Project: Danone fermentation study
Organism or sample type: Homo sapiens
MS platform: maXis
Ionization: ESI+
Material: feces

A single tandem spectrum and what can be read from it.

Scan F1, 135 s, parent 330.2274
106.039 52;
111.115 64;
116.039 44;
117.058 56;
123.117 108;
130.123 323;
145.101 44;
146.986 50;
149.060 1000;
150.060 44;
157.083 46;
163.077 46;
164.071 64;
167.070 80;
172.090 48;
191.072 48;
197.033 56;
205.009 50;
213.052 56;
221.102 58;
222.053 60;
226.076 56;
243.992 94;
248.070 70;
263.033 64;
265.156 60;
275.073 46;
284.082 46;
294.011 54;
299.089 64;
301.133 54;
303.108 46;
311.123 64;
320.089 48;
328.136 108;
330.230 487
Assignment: The ion is C17H32NO5+.
Assigned peaks: 123.117 = C9H15+; 130.123 = C7H16NO+; 145.101 = C11H13+; 149.060 = C9H9O2+; 164.071 = C9H10NO2+; 167.070 = C9H11O3+; 330.230 = C17H32NO5+ precursor
